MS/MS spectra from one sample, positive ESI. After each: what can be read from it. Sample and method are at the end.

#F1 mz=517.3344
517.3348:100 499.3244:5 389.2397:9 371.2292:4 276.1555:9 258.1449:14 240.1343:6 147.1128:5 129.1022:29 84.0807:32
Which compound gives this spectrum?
C23H45N6O7+; most likely C23H44N6O7 as [M+H]+. No structure assigned. Elutes at 0.9 min.
Fragment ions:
- 84.0807 C5H10N+
- 129.1022 C6H13N2O+
- 147.1128 C6H15N2O2+
- 240.1343 C11H18N3O3+
- 258.1449 C11H20N3O4+
- 276.1555 C11H22N3O5+
- 371.2292 C17H31N4O5+ (C6H14N2O2 lost)
- 389.2397 C17H33N4O6+ (C6H12N2O lost)
- 499.3244 C23H43N6O6+ (H2O lost)
- 517.3348 precursor

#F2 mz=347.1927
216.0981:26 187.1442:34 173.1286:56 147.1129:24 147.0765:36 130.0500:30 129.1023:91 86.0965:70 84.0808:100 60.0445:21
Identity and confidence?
C14H27N4O6+; most likely C14H26N4O6 as [M+H]+. No structure assigned. Elutes at 1.2 min.
Fragment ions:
- 60.0445 C2H6NO+
- 84.0808 C5H10N+
- 86.0965 C5H12N+
- 129.1023 C6H13N2O+
- 130.0500 C5H8NO3+
- 147.0765 C5H11N2O3+
- 147.1129 C6H15N2O2+
- 173.1286 C8H17N2O2+ (C6H10N2O4 lost)
- 187.1442 C9H19N2O2+ (C5H8N2O4 lost)
- 216.0981 C8H14N3O4+ (C6H13NO2 lost)

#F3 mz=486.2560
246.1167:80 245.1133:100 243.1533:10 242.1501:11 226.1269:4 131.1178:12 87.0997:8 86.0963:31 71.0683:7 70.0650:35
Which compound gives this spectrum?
Composition C21H36N5O8+; not identified further. Elutes at 1.5 min.
Fragment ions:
- 70.0650 C4H8N+
- 86.0963 C5H12N+
- 131.1178 C6H15N2O+
- 242.1501 C11H20N3O3+
- 245.1133 C10H17N2O5+

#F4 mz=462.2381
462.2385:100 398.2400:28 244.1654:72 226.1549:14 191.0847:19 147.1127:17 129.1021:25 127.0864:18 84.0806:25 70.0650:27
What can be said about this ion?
C19H36N5O6S+; most likely C19H35N5O6S as [M+H]+. No structure assigned. Class: Polypeptides. Elutes at 1.0 min.
Chance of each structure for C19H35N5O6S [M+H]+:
- CC(NC(=O)C(N)CCS(C)=O)C(=O)N1CCCC1C(=O)NC(CCCCN)C(=O)O (in silico): 0.13
- not listed: 0.87
Fragment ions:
- 70.0650 C4H8N+
- 84.0806 C5H10N+
- 127.0864 C6H11N2O+
- 129.1021 C6H13N2O+
- 147.1127 C6H15N2O2+
- 226.1549 C11H20N3O2+
- 244.1654 C11H22N3O3+
- 398.2400 C18H32N5O5+ (CH4OS lost)
- 462.2385 precursor

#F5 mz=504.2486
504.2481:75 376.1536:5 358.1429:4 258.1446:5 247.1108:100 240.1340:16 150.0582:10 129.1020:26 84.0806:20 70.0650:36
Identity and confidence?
C21H38N5O7S+; most likely C21H37N5O7S as [M+H]+. No structure assigned. Class: Polypeptides. Elutes at 1.3 min.
Chance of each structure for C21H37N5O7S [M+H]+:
- CSCCC(NC(=O)C1CCCN1C(=O)C(CCC(=O)O)NC(=O)C(N)CCCCN)C(=O)O (in silico): 0.22
- not listed: 0.78
Fragment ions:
- 70.0650 C4H8N+
- 84.0806 C5H10N+
- 129.1020 C6H13N2O+
- 150.0582 C5H12NO2S+
- 240.1340 C11H18N3O3+
- 258.1446 C11H20N3O4+
- 376.1536 C15H26N3O6S+ (C6H12N2O lost)
- 504.2481 precursor

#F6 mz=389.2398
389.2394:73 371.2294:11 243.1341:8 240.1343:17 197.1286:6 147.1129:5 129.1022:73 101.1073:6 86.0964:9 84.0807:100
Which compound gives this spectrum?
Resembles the [M+H]+ spectrum of H-Lys-Leu-OH (CC(C)CC(NC(=O)C(N)CCCCN)C(=O)O, m/z 260.1969); the precursor differs by +C5H7NO3. Formula C17H32N4O6, [M+H]+. The scaffold is a hypothesis. Elutes at 0.9 min.
Fragment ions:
- 84.0807 C5H10N+
- 86.0964 C5H12N+
- 101.1073 C5H13N2+
- 129.1022 C6H13N2O+
- 147.1129 C6H15N2O2+
- 243.1341 C11H19N2O4+ (C6H14N2O2 lost)
- 371.2294 C17H31N4O5+ (H2O lost)
- 389.2394 precursor

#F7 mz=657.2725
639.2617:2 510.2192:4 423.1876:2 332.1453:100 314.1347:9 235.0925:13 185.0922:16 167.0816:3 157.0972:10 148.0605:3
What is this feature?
C27H41N6O13+; most likely C27H40N6O13 as [M+H]+. No structure assigned. Elutes at 1.1 min.
Chance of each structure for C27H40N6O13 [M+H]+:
- CC(C)C(NC(=O)C(CC(=O)O)NC(=O)C1CCC(=O)N1)C(=O)N1CCCC1C(=O)NC(CO)C(=O)NC(CCC(=O)O)C(=O)O (in silico): 0.22
- not listed: 0.78
Fragment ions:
- 157.0972 C7H13N2O2+
- 185.0922 C8H13N2O3+
- 235.0925 C8H15N2O6+
- 314.1347 C13H20N3O6+
- 332.1453 C13H22N3O7+

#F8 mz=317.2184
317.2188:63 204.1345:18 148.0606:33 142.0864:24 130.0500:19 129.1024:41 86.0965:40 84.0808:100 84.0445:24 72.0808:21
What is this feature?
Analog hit: Lysyl-Isoleucine | CCC(C)C(NC(=O)C(N)CCCCN)C(=O)O | [M+H]+ | delta +57.0215 | +C2H3NO. Ion C14H29N4O4+, neutral C14H28N4O4. The scaffold is a hypothesis. Elutes at 1.4 min.
Fragment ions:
- 72.0808 C4H10N+
- 84.0445 C4H6NO+
- 84.0808 C5H10N+
- 86.0965 C5H12N+
- 129.1024 C6H13N2O+ (C8H16N2O3 lost)
- 130.0500 C5H8NO3+ (C9H21N3O lost)
- 148.0606 C5H10NO4+ (C9H19N3 lost)
- 204.1345 C8H18N3O3+ (C6H11NO lost)
- 317.2188 precursor

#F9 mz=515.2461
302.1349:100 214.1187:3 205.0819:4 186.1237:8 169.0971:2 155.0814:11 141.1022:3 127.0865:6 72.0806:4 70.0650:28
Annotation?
C21H35N6O9+; most likely C21H34N6O9 as [M+H]+. No structure assigned. Elutes at 1.5 min.
Chance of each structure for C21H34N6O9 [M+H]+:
- CC(C)C(NC(=O)C(N)CC(N)=O)C(=O)N1CCCC1C(=O)NCC(=O)NC(CCC(=O)O)C(=O)O (in silico): 0.21
- not listed: 0.79
Fragment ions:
- 70.0650 C4H8N+
- 127.0865 C6H11N2O+
- 155.0814 C7H11N2O2+
- 186.1237 C8H16N3O2+
- 205.0819 C7H13N2O5+
- 302.1349 C12H20N3O6+

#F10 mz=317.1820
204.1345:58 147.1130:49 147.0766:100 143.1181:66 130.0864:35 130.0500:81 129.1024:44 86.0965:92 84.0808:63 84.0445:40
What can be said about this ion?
C13H25N4O5+; most likely C13H24N4O5 as [M+H]+. No structure assigned. Elutes at 1.3 min.
Chance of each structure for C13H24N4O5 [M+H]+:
- Gly-Leu-Gln, CC(C)CC(NC(=O)CN)C(=O)NC(CCC(N)=O)C(=O)O: 0.16
- Gly-Ile-Gln, CCC(C)C(NC(=O)CN)C(=O)NC(CCC(N)=O)C(=O)O: 0.12
- not listed: 0.72
Fragment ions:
- 84.0445 C4H6NO+
- 84.0808 C5H10N+
- 86.0965 C5H12N+
- 129.1024 C6H13N2O+ (C7H12N2O4 lost)
- 130.0500 C5H8NO3+ (C8H17N3O2 lost)
- 130.0864 C6H12NO2+ (C7H13N3O3 lost)
- 143.1181 C7H15N2O+ (C6H10N2O4 lost)
- 147.0766 C5H11N2O3+ (C8H14N2O2 lost)
- 147.1130 C6H15N2O2+ (C7H10N2O3 lost)
- 204.1345 C8H18N3O3+ (C5H7NO2 lost)

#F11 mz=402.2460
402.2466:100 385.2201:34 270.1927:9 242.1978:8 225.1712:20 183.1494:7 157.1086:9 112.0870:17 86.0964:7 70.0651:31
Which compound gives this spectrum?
C16H32N7O5+; most likely C16H31N7O5 as [M+H]+. No structure assigned. Class: Polypeptides. Elutes at 1.3 min.
Fragment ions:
- 70.0651 C4H8N+
- 86.0964 C5H12N+
- 112.0870 C5H10N3+
- 157.1086 C6H13N4O+
- 183.1494 C10H19N2O+
- 225.1712 C11H21N4O+ (C5H11N3O4 lost)
- 242.1978 C11H24N5O+ (C5H8N2O4 lost)
- 270.1927 C12H24N5O2+ (C4H8N2O3 lost)
- 385.2201 C16H29N6O5+ (NH3 lost)
- 402.2466 precursor

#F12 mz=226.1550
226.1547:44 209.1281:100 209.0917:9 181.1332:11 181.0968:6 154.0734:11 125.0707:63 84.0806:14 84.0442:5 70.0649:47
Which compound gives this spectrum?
C11H20N3O2+; most likely C11H19N3O2 as [M+H]+. No structure assigned. Elutes at 1.4 min.
Chance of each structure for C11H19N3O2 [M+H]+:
- NCCCCC1NC(=O)C2CCCN2C1=O: 0.30
- not listed: 0.70
Fragment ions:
- 70.0649 C4H8N+ (C7H12N2O2 lost)
- 84.0442 C4H6NO+ (C7H14N2O lost)
- 84.0806 C5H10N+ (C6H10N2O2 lost)
- 125.0707 C6H9N2O+ (C5H11NO lost)
- 154.0734 C7H10N2O2+•
- 181.0968 C9H13N2O2+ (C2H7N lost)
- 181.1332 C10H17N2O+ (CH3NO lost)
- 209.1281 C11H17N2O2+ (NH3 lost)
- 226.1547 precursor

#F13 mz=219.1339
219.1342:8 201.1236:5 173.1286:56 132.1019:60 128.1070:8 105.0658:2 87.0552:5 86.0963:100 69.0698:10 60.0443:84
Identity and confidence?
[M+H]+ of Serylleucine (C9H18N2O4); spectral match. CC(C)CC(NC(=O)C(N)CO)C(=O)O Stereochemistry is not determined. Elutes at 1.0 min.
Fragment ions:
- 60.0443 C2H6NO+ (C7H13NO3 lost)
- 69.0698 C5H9+ (C4H10N2O4 lost)
- 86.0963 C5H12N+ (C4H7NO4 lost)
- 87.0552 C3H7N2O+ (C6H12O3 lost)
- 105.0658 C3H9N2O2+ (C6H10O2 lost)
- 128.1070 C7H14NO+ (C2H5NO3 lost)
- 132.1019 C6H14NO2+ (C3H5NO2 lost)
- 173.1286 C8H17N2O2+ (CH2O2 lost)
- 201.1236 C9H17N2O3+ (H2O lost)
- 219.1342 precursor

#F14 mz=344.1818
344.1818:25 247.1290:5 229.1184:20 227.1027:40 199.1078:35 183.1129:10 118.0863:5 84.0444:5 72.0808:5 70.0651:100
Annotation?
C15H26N3O6+; most likely C15H25N3O6 as [M+H]+. No structure assigned. Class: Carboxylic acids and derivatives. Elutes at 0.9 min.
Chance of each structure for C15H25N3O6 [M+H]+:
- Pro-Glu-Val, CC(C)C(NC(=O)C(CCC(=O)O)NC(=O)C1CCCN1)C(=O)O: 0.51
- not listed: 0.49
Fragment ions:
- 70.0651 C4H8N+
- 72.0808 C4H10N+
- 84.0444 C4H6NO+
- 118.0863 C5H12NO2+
- 183.1129 C9H15N2O2+ (C6H11NO4 lost)
- 199.1078 C9H15N2O3+ (C6H11NO3 lost)
- 227.1027 C10H15N2O4+ (C5H11NO2 lost)
- 229.1184 C10H17N2O4+ (C5H9NO2 lost)
- 247.1290 C10H19N2O5+ (C5H7NO lost)
- 344.1818 precursor

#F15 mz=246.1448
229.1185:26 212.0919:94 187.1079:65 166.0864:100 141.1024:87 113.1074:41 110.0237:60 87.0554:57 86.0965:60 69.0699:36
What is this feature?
C10H20N3O4+; most likely C10H19N3O4 as [M+H]+. No structure assigned. Elutes at 1.1 min.
Chance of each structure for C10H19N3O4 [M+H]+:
- Asparaginyl-Isoleucine, CCC(C)C(NC(=O)C(N)CC(N)=O)C(=O)O: 0.18
- Asn-Leu, CC(C)CC(NC(=O)C(N)CC(N)=O)C(=O)O: 0.04
- not listed: 0.78
Fragment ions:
- 69.0699 C5H9+ (C5H11N3O4 lost)
- 86.0965 C5H12N+ (C5H8N2O4 lost)
- 87.0554 C3H7N2O+ (C7H13NO3 lost)
- 110.0237 C5H4NO2+ (C5H16N2O2 lost)
- 113.1074 C6H13N2+ (C4H7NO4 lost)
- 141.1024 C7H13N2O+ (C3H7NO3 lost)
- 166.0864 C9H12NO2+ (CH8N2O2 lost)
- 187.1079 C8H15N2O3+ (C2H5NO lost)
- 229.1185 C10H17N2O4+ (NH3 lost)

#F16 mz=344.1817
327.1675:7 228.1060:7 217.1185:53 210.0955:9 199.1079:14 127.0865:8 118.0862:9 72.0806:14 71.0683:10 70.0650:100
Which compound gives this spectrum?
C15H26N3O6+; most likely C15H25N3O6 as [M+H]+. No structure assigned. Elutes at 0.9 min.
Fragment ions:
- 70.0650 C4H8N+
- 72.0806 C4H10N+
- 118.0862 C5H12NO2+
- 127.0865 C6H11N2O+
- 199.1079 C9H15N2O3+ (C6H11NO3 lost)
- 217.1185 C9H17N2O4+ (C6H9NO2 lost)

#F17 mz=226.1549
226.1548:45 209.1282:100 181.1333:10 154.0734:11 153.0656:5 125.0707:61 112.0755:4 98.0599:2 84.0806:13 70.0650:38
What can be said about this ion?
C11H20N3O2+; most likely C11H19N3O2 as [M+H]+. No structure assigned. Class: Carboxylic acids and derivatives. Elutes at 1.3 min.
Chance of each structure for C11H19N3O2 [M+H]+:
- NCCCCC1NC(=O)C2CCCN2C1=O: 0.30
- not listed: 0.70
Fragment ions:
- 70.0650 C4H8N+ (C7H12N2O2 lost)
- 84.0806 C5H10N+ (C6H10N2O2 lost)
- 112.0755 C6H10NO+ (C5H10N2O lost)
- 125.0707 C6H9N2O+ (C5H11NO lost)
- 153.0656 C7H9N2O2+ (C4H11N lost)
- 154.0734 C7H10N2O2+•
- 181.1333 C10H17N2O+ (CH3NO lost)
- 209.1282 C11H17N2O2+ (NH3 lost)
- 226.1548 precursor

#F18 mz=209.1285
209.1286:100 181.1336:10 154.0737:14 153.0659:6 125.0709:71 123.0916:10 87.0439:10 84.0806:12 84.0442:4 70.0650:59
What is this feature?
Composition C11H17N2O2+; not identified further. Elutes at 1.3 min.
Fragment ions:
- 70.0650 C4H8N+ (C7H9NO2 lost)
- 84.0442 C4H6NO+ (C7H11NO lost)
- 84.0806 C5H10N+ (C6H7NO2 lost)
- 87.0439 C4H7O2+ (C7H10N2 lost)
- 123.0916 C7H11N2+ (C4H6O2 lost)
- 125.0709 C6H9N2O+ (C5H8O lost)
- 153.0659 C7H9N2O2+ (C4H8 lost)
- 154.0737 C7H10N2O2+•
- 181.1336 C10H17N2O+ (CO lost)
- 209.1286 precursor

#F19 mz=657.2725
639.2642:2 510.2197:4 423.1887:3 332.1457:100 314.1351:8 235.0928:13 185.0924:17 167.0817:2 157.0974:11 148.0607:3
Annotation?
C27H41N6O13+; most likely C27H40N6O13 as [M+H]+. No structure assigned. Elutes at 1.2 min.
Chance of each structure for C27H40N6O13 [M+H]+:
- CC(C)C(NC(=O)C(CC(=O)O)NC(=O)C1CCC(=O)N1)C(=O)N1CCCC1C(=O)NC(CO)C(=O)NC(CCC(=O)O)C(=O)O (in silico): 0.22
- not listed: 0.78
Fragment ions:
- 157.0974 C7H13N2O2+
- 185.0924 C8H13N2O3+
- 314.1351 C13H20N3O6+
- 332.1457 C13H22N3O7+

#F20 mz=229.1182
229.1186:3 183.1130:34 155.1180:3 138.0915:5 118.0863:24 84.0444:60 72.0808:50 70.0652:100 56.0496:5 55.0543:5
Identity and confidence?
C10H16N2O4, [M+H]+: Pyroglutamylvaline or an isomer (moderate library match). N(C(=O)C1CCC(=O)N1)C(C(=O)O)C(C)C. Elutes at 1.3 min.
Fragment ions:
- 55.0543 C4H7+ (C6H10N2O4 lost)
- 56.0496 C3H6N+ (C7H11NO4 lost)
- 70.0652 C4H8N+ (C6H9NO4 lost)
- 72.0808 C4H10N+ (C6H7NO4 lost)
- 84.0444 C4H6NO+ (C6H11NO3 lost)
- 118.0863 C5H12NO2+ (C5H5NO2 lost)
- 138.0915 C8H12NO+ (C2H5NO3 lost)
- 155.1180 C8H15N2O+ (C2H2O3 lost)
- 183.1130 C9H15N2O2+ (CH2O2 lost)
- 229.1186 precursor

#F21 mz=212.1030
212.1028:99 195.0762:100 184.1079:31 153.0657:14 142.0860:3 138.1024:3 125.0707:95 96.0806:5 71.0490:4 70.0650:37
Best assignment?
C9H14N3O3+; most likely C9H13N3O3 as [M+H]+. No structure assigned. Elutes at 1.1 min.
Chance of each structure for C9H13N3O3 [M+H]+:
- NC(=O)CC1NC(=O)C2CCCN2C1=O (in silico): 0.12
- not listed: 0.88
Fragment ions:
- 70.0650 C4H8N+ (C5H6N2O3 lost)
- 96.0806 C6H10N+ (C3H4N2O3 lost)
- 125.0707 C6H9N2O+ (C3H5NO2 lost)
- 153.0657 C7H9N2O2+ (C2H5NO lost)
- 184.1079 C8H14N3O2+ (CO lost)
- 195.0762 C9H11N2O3+ (NH3 lost)
- 212.1028 precursor

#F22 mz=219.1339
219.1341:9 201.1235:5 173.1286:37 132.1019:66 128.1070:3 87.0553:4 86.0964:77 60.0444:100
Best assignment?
Serylleucine, C9H18N2O4, [M+H]+, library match (level 2). SMILES CC(C)CC(NC(=O)C(N)CO)C(=O)O Isomers are not excluded. Elutes at 1.0 min.
Fragment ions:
- 60.0444 C2H6NO+ (C7H13NO3 lost)
- 86.0964 C5H12N+ (C4H7NO4 lost)
- 87.0553 C3H7N2O+ (C6H12O3 lost)
- 128.1070 C7H14NO+ (C2H5NO3 lost)
- 132.1019 C6H14NO2+ (C3H5NO2 lost)
- 173.1286 C8H17N2O2+ (CH2O2 lost)
- 201.1235 C9H17N2O3+ (H2O lost)
- 219.1341 precursor

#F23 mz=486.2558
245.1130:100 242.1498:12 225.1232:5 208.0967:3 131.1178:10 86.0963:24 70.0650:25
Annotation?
Composition C21H36N5O8+; not identified further. Elutes at 1.4 min.
Fragment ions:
- 70.0650 C4H8N+
- 86.0963 C5H12N+
- 131.1178 C6H15N2O+
- 225.1232 C11H17N2O3+
- 242.1498 C11H20N3O3+
- 245.1130 C10H17N2O5+

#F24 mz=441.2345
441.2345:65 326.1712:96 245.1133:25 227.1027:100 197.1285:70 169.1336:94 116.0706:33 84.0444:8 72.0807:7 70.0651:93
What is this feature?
C20H33N4O7+; most likely C20H32N4O7 as [M+H]+. No structure assigned. Class: Polypeptides. Elutes at 1.2 min.
Chance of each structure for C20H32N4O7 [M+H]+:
- CC(C)C(NC(=O)C1CCCN1)C(=O)NC(CCC(=O)O)C(=O)N1CCCC1C(=O)O (in silico): 0.22
- not listed: 0.78
Fragment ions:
- 70.0651 C4H8N+
- 72.0807 C4H10N+
- 84.0444 C4H6NO+
- 116.0706 C5H10NO2+
- 169.1336 C9H17N2O+
- 197.1285 C10H17N2O2+
- 227.1027 C10H15N2O4+
- 245.1133 C10H17N2O5+ (C10H16N2O2 lost)
- 326.1712 C15H24N3O5+ (C5H9NO2 lost)
- 441.2345 precursor

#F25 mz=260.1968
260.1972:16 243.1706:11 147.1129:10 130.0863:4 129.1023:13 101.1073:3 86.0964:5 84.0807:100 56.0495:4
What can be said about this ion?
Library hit: H-Lys-Leu-OH; C12H25N3O3; [M+H]+; C(=O)(NC(CC(C)C)C(=O)O)C(N)CCCCN. A positional isomer or stereoisomer could give the same spectrum. Elutes at 1.1 min.
Fragment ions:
- 56.0495 C3H6N+
- 84.0807 C5H10N+ (C7H16N2O3 lost)
- 86.0964 C5H12N+ (C7H14N2O3 lost)
- 101.1073 C5H13N2+ (C7H13NO3 lost)
- 129.1023 C6H13N2O+ (C6H13NO2 lost)
- 130.0863 C6H12NO2+ (C6H14N2O lost)
- 147.1129 C6H15N2O2+ (C6H11NO lost)
- 243.1706 C12H23N2O3+ (NH3 lost)
- 260.1972 precursor

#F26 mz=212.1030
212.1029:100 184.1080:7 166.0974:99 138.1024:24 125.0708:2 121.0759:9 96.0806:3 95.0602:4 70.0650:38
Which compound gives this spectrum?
C9H14N3O3+; most likely C9H13N3O3 as [M+H]+. No structure assigned. Class: Carboxylic acids and derivatives. Elutes at 1.2 min.
Fragment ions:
- 70.0650 C4H8N+ (C5H6N2O3 lost)
- 95.0602 C5H7N2+ (C4H7NO3 lost)
- 121.0759 C7H9N2+ (C2H5NO3 lost)
- 138.1024 C7H12N3+ (C2H2O3 lost)
- 166.0974 C8H12N3O+ (CH2O2 lost)
- 184.1080 C8H14N3O2+ (CO lost)
- 212.1029 precursor

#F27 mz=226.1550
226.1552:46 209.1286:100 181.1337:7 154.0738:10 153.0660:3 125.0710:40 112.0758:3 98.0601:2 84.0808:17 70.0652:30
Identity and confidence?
C11H20N3O2+; most likely C11H19N3O2 as [M+H]+. No structure assigned. Class: Carboxylic acids and derivatives. Elutes at 1.4 min.
Chance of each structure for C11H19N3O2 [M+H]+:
- NCCCCC1NC(=O)C2CCCN2C1=O: 0.30
- not listed: 0.70
Fragment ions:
- 70.0652 C4H8N+ (C7H12N2O2 lost)
- 84.0808 C5H10N+ (C6H10N2O2 lost)
- 125.0710 C6H9N2O+ (C5H11NO lost)
- 154.0738 C7H10N2O2+•
- 181.1337 C10H17N2O+ (CH3NO lost)
- 209.1286 C11H17N2O2+ (NH3 lost)
- 226.1552 precursor

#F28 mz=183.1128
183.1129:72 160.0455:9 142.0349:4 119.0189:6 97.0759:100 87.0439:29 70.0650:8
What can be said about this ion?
Composition C9H15N2O2+; not identified further. Elutes at 1.2 min.
Fragment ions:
- 70.0650 C4H8N+ (C5H7NO2 lost)
- 87.0439 C4H7O2+ (C5H8N2 lost)
- 97.0759 C5H9N2+ (C4H6O2 lost)
- 183.1129 precursor

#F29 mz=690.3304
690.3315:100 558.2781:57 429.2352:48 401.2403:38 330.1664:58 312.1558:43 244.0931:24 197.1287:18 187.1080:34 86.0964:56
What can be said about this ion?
C28H48N7O13+; most likely C28H47N7O13 as [M+H]+. No structure assigned. Elutes at 1.4 min.
Fragment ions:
- 86.0964 C5H12N+
- 187.1080 C8H15N2O3+
- 197.1287 C10H17N2O2+
- 401.2403 C20H35NO7+•
- 690.3315 precursor

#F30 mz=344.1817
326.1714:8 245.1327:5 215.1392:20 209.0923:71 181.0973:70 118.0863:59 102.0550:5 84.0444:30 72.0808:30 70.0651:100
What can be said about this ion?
Composition C15H26N3O6+; not identified further. Elutes at 1.0 min.
Fragment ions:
- 70.0651 C4H8N+
- 72.0808 C4H10N+
- 84.0444 C4H6NO+
- 102.0550 C4H8NO2+
- 118.0863 C5H12NO2+
- 181.0973 C9H13N2O2+ (C6H13NO4 lost)
- 209.0923 C10H13N2O3+ (C5H13NO3 lost)
- 215.1392 C10H19N2O3+ (C5H7NO3 lost)
- 326.1714 C15H24N3O5+ (H2O lost)

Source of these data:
Organism or sample type: Bifidobacterium longum
Instrument: Orbitrap Fusion Lumos
Preparation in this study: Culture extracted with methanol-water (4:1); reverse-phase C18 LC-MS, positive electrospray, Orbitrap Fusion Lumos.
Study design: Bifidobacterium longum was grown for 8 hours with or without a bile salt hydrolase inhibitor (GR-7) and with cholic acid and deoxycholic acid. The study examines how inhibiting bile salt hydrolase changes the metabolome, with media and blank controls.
Sample metadata: method: C18 reverse phase, positive ESI, Orbitrap Fusion Lumos; treatment: cholic acid and deoxycholic acid without GR-7; extract: methanol-water (4:1); material: culture; time: 8 hours
Title: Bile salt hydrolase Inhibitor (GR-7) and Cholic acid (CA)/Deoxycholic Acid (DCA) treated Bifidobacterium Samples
